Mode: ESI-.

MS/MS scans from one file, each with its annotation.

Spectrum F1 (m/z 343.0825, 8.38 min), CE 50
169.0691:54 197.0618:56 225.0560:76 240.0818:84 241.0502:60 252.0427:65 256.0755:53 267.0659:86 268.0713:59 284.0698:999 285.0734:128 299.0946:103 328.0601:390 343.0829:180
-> Likely formula C18H16O7 ([M-H]-, ion C18H15O7-). Confidence 0.95.
Peaks:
m/z 343.0829 precursor
m/z 284.0698 C16H12O5-•
m/z 267.0659 C16H11O4-
m/z 241.0502 C14H9O4-
m/z 225.0560 C14H9O3-
m/z 197.0618 C13H9O2-

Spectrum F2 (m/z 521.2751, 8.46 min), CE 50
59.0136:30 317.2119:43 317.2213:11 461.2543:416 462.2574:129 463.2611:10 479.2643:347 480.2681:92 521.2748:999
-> Ion formula C28H41O9-; adduct and structure open. Class: Prenol lipids. Confidence 1.00.
Peaks:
m/z 521.2748 precursor
m/z 479.2643 C26H39O8-
m/z 461.2543 C26H37O7-
m/z 317.2119 C20H29O3-
m/z 59.0136 C2H3O2-

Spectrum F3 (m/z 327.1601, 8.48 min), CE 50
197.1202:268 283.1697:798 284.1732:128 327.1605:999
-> Likely formula C20H24O4 ([M-H]-, ion C20H23O4-). Confidence 0.93.
Peaks:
m/z 327.1605 precursor
m/z 283.1697 C19H23O2-

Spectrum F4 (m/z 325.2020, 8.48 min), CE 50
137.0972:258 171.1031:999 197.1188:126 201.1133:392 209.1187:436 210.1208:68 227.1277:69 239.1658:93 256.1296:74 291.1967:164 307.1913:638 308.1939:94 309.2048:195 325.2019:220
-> Likely formula C18H30O5 ([M-H]-, ion C18H29O5-). Confidence 0.99.
Peaks:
m/z 325.2019 precursor
m/z 307.1913 C18H27O4-
m/z 239.1658 C14H23O3-
m/z 209.1187 C12H17O3-
m/z 201.1133 C10H17O4-
m/z 197.1188 C11H17O3-
m/z 171.1031 C9H15O3-
m/z 137.0972 C9H13O-

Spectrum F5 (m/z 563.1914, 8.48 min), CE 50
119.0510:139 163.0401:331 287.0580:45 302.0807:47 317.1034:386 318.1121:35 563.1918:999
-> Likely formula C31H32O10 ([M-H]-, ion C31H31O10-). Confidence 0.98.
Peaks:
m/z 563.1918 precursor
m/z 317.1034 C17H17O6-
m/z 163.0401 C9H7O3-
m/z 119.0510 C8H7O-

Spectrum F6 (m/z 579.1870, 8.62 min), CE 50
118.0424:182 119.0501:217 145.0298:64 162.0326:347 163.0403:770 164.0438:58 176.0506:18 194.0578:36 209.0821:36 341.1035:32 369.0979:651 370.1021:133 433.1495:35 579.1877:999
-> Likely formula C31H32O11 ([M-H]-, ion C31H31O11-). Confidence 0.98.
Peaks:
m/z 579.1877 precursor
m/z 433.1495 C22H25O9-
m/z 369.0979 C20H17O7-
m/z 341.1035 C19H17O6-
m/z 209.0821 C11H13O4-
m/z 163.0403 C9H7O3-
m/z 162.0326 C9H6O3-•
m/z 145.0298 C9H5O2-
m/z 119.0501 C8H7O-
m/z 118.0424 C8H6O-•

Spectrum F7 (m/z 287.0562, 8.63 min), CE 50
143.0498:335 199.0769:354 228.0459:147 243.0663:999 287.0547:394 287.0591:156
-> Likely formula C15H12O6 ([M-H]-, ion C15H11O6-). Confidence 0.94.
Peaks:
m/z 287.0591 precursor
m/z 287.0547 precursor
m/z 243.0663 C14H11O4-
m/z 199.0769 C13H11O2-
m/z 143.0498 C10H7O-
Structure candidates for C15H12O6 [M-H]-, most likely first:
0.27 5,5'-Methylenedisalicylic acid, O=C(O)c1cc(Cc2ccc(O)c(C(=O)O)c2)ccc1O
0.05 Botryorhodine E, Cc1cc(O)cc2c1Oc1c(O)c(O)cc(C)c1C(=O)O2
0.68 none of these

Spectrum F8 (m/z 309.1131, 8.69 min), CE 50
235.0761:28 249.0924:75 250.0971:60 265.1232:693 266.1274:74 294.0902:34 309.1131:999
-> Ion formula C19H17O4-; adduct and structure open. Confidence 0.99.
Peaks:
m/z 309.1131 precursor
m/z 265.1232 C18H17O2-
m/z 249.0924 C17H13O2-
m/z 235.0761 C16H11O2-

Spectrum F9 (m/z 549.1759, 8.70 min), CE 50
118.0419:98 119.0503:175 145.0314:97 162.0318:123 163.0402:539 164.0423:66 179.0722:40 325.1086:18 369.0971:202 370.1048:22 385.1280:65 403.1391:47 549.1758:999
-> Likely formula C30H30O10 ([M-H]-, ion C30H29O10-). Confidence 0.95.
Peaks:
m/z 549.1758 precursor
m/z 403.1391 C21H23O8-
m/z 369.0971 C20H17O7-
m/z 179.0722 C10H11O3-
m/z 163.0402 C9H7O3-
m/z 162.0318 C9H6O3-•
m/z 119.0503 C8H7O-
m/z 118.0419 C8H6O-•

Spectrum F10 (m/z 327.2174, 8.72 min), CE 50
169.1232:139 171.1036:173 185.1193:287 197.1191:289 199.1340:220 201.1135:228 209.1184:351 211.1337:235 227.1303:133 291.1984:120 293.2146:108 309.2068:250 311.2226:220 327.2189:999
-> Likely formula C18H32O5 ([M-H]-, ion C18H31O5-). Confidence 0.92.
Peaks:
m/z 327.2189 precursor
m/z 309.2068 C18H29O4-
m/z 211.1337 C12H19O3-
m/z 209.1184 C12H17O3-
m/z 201.1135 C10H17O4-
m/z 199.1340 C11H19O3-
m/z 197.1191 C11H17O3-
m/z 185.1193 C10H17O3-
m/z 171.1036 C9H15O3-
m/z 169.1232 C10H17O2-

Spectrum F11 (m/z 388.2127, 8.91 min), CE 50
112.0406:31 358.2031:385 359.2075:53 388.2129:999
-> Likely formula C22H31NO5 ([M-H]-, ion C22H30NO5-). Confidence 0.90.
Peaks:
m/z 388.2129 precursor
m/z 358.2031 C21H28NO4-
m/z 112.0406 C5H6NO2-
Structure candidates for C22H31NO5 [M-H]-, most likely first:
0.14 Pallidorosetin A, CC=CC1C=CC2CC(C)(O)CCC2C1(C)C(O)=C1C(=O)C(CO)N(C)C1=O
0.86 none of these

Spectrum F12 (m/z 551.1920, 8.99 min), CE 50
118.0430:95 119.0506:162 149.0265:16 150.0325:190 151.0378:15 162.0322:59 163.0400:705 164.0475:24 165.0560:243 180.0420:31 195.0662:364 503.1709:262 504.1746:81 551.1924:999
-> Likely formula C30H32O10 ([M-H]-, ion C30H31O10-). Confidence 0.99.
Peaks:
m/z 551.1924 precursor
m/z 503.1709 C29H27O8-
m/z 195.0662 C10H11O4-
m/z 165.0560 C9H9O3-
m/z 163.0400 C9H7O3-
m/z 150.0325 C8H6O3-•
m/z 119.0506 C8H7O-
m/z 118.0430 C8H6O-•

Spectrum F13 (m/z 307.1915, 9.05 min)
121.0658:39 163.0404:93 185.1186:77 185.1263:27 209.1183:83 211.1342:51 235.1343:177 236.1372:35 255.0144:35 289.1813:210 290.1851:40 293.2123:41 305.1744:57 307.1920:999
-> Likely formula C18H28O4 ([M-H]-, ion C18H27O4-). Confidence 0.92.
Peaks:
m/z 307.1920 precursor
m/z 289.1813 C18H25O3-
m/z 235.1343 C14H19O3-
m/z 211.1342 C12H19O3-
m/z 209.1183 C12H17O3-
m/z 185.1186 C10H17O3-
m/z 163.0404 C9H7O3-
m/z 121.0658 C8H9O-

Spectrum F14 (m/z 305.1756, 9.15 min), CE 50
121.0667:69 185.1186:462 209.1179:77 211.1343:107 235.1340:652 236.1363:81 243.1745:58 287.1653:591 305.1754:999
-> Ion formula C18H25O4-; adduct and structure open. Class: Fatty Acyls. Confidence 0.99.
Peaks:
m/z 305.1754 precursor
m/z 287.1653 C18H23O3-
m/z 243.1745 C17H23O-
m/z 235.1340 C14H19O3-
m/z 211.1343 C12H19O3-
m/z 209.1179 C12H17O3-
m/z 185.1186 C10H17O3-
m/z 121.0667 C8H9O-

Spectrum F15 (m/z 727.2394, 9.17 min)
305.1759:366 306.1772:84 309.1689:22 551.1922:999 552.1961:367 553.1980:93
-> No annotation.

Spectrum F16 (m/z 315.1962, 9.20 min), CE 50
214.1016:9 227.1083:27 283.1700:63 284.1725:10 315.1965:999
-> Likely formula C20H28O3 ([M-H]-, ion C20H27O3-). Confidence 0.98.
Peaks:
m/z 315.1965 precursor
m/z 283.1700 C19H23O2-
m/z 227.1083 C15H15O2-
Structure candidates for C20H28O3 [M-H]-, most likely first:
0.07 CC(C)c1cc2c(cc1O)C1(C)CCCC(C)(CO)C1CC2=O
0.03 20-deoxocarnosol, CC(C)c1cc2c(c(O)c1O)C13CCCC(C)(C)C1CC2OC3
0.90 none of these

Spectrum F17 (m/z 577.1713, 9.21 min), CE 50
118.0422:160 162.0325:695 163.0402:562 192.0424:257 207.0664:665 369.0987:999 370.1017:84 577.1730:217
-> Ion formula C31H29O11-; adduct and structure open. Confidence 0.95.
Peaks:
m/z 577.1730 precursor
m/z 369.0987 C20H17O7-
m/z 207.0664 C11H11O4-
m/z 192.0424 C10H8O4-•
m/z 163.0402 C9H7O3-
m/z 162.0325 C9H6O3-•
m/z 118.0422 C8H6O-•

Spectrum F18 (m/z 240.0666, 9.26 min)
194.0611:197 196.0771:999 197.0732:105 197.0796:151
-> Ion formula C14H10NO3-; adduct and structure open. Class: Benzene and substituted derivatives. Confidence 1.00.
Peaks:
m/z 196.0771 C13H10NO-
m/z 194.0611 C13H8NO-

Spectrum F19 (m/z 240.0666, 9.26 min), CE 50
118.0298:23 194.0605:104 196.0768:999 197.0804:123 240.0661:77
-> Ion formula C14H10NO3-; adduct and structure open. Confidence 1.00.
Peaks:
m/z 240.0661 precursor
m/z 196.0768 C13H10NO-
m/z 194.0605 C13H8NO-

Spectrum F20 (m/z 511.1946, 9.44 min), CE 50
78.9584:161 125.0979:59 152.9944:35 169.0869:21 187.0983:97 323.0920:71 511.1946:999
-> Ion formula C21H36O12P-; adduct and structure open. Class: Glycerophospholipids. Confidence 1.00.
Peaks:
m/z 511.1946 precursor
m/z 187.0983 C9H15O4-
m/z 169.0869 C9H13O3-
m/z 125.0979 C8H13O-
m/z 78.9584 O3P-

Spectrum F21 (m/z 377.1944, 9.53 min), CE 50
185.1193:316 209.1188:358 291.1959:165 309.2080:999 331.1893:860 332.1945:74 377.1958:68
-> Ion formula C19H30NaO6-; adduct and structure open. Another ion of the same compound would help confirm this. Confidence 0.97.
Peaks:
m/z 377.1958 precursor
m/z 331.1893 C18H28NaO4-
m/z 309.2080 C18H29O4-
m/z 291.1959 C18H27O3-
m/z 209.1188 C12H17O3-
m/z 185.1193 C10H17O3-

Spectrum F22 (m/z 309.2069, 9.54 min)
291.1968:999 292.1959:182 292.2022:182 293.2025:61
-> Ion formula C18H29O4-; adduct and structure open. Confidence 0.99.
Peaks:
m/z 291.1968 C18H27O3-

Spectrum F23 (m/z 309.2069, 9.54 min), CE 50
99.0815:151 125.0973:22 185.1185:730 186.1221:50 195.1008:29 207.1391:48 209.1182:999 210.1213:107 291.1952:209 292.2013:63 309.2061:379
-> Ion formula C18H29O4-; adduct and structure open. Confidence 1.00.
Peaks:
m/z 309.2061 precursor
m/z 209.1182 C12H17O3-
m/z 207.1391 C13H19O2-
m/z 185.1185 C10H17O3-
m/z 99.0815 C6H11O-

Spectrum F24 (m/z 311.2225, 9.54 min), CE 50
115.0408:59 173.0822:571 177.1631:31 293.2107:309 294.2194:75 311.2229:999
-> Likely formula C18H32O4 ([M-H]-, ion C18H31O4-). Confidence 0.98.
Peaks:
m/z 311.2229 precursor
m/z 294.2194 C18H30O3-•
m/z 173.0822 C8H13O4-
m/z 115.0408 C5H7O3-

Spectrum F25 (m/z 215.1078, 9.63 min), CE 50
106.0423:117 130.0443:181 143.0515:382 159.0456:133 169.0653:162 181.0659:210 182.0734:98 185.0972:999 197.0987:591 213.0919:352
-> Likely formula C14H16O2 ([M-H]-, ion C14H15O2-). Confidence 0.92.
Peaks:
m/z 185.0972 C13H13O-
m/z 181.0659 C13H9O-
m/z 169.0653 C12H9O-
m/z 159.0456 C10H7O2-
m/z 106.0423 C7H6O-•

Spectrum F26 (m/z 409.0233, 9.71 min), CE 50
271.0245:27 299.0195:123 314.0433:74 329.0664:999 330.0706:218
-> Likely formula C17H14O10S ([M-H]-, ion C17H13O10S-). Confidence 0.98.
Peaks:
m/z 329.0664 C17H13O7-

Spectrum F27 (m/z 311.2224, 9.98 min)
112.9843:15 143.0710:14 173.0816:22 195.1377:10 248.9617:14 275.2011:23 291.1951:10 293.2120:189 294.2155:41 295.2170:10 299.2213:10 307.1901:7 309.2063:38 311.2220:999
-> Likely formula C18H32O4 ([M-H]-, ion C18H31O4-). Confidence 0.99.
Peaks:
m/z 311.2220 precursor
m/z 293.2120 C18H29O3-
m/z 275.2011 C18H27O2-
m/z 173.0816 C8H13O4-
m/z 143.0710 C7H11O3-

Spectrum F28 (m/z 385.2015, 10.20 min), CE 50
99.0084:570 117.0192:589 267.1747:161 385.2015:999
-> Ion formula C23H29O5-; adduct and structure open. Confidence 0.93.
Peaks:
m/z 385.2015 precursor
m/z 267.1747 C19H23O-
m/z 117.0192 C4H5O4-
m/z 99.0084 C4H3O3-

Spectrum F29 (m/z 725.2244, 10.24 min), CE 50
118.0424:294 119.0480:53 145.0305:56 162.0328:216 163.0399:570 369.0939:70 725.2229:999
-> Likely formula C40H38O13 ([M-H]-, ion C40H37O13-). Confidence 0.96.
Peaks:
m/z 725.2229 precursor
m/z 163.0399 C9H7O3-
m/z 162.0328 C9H6O3-•
m/z 145.0305 C9H5O2-
m/z 118.0424 C8H6O-•

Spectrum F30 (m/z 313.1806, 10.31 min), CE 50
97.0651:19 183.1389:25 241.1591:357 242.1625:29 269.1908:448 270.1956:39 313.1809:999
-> Likely formula C20H26O3 ([M-H]-, ion C20H25O3-). Confidence 0.96.
Peaks:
m/z 313.1809 precursor
m/z 269.1908 C19H25O-
m/z 241.1591 C17H21O-
m/z 183.1389 C11H19O2-
m/z 97.0651 C6H9O-

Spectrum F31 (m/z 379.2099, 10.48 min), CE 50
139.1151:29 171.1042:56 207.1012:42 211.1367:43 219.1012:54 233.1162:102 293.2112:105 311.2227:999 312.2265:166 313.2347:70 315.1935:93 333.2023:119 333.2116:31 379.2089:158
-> Ion formula C19H32NaO6-; adduct and structure open. Another ion of the same compound would help confirm this. Confidence 0.96.
Peaks:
m/z 379.2089 precursor
m/z 315.1935 C18H28NaO3-
m/z 311.2227 C18H31O4-
m/z 233.1162 C12H18NaO3-
m/z 219.1012 C11H16NaO3-
m/z 207.1012 C10H16NaO3-

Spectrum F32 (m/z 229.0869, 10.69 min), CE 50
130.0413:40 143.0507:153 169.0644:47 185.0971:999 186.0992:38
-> Likely formula C14H14O3 ([M-H]-, ion C14H13O3-). Confidence 0.99.
Peaks:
m/z 185.0971 C13H13O-
m/z 143.0507 C10H7O-
Structure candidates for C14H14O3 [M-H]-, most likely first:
0.05 Leptosnaphthoic acid A, CC(C)c1cc(O)cc2ccc(C(=O)O)cc12
0.05 3-(2-hydroxynaphthalen-1-yl)butanoic acid, CC(CC(=O)O)c1c(O)ccc2ccccc12
0.04 3-hydroxy-4-propan-2-ylnaphthalene-2-carboxylic acid, CC(C)c1c(O)c(C(=O)O)cc2ccccc12
0.86 none of these

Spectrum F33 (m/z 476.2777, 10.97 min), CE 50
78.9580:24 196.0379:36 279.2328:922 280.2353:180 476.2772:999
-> Lipid: LPE 18:2 (C23H44NO7P, [M-H]-).
Peaks:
m/z 476.2772 precursor
m/z 279.2328 C18H31O2-
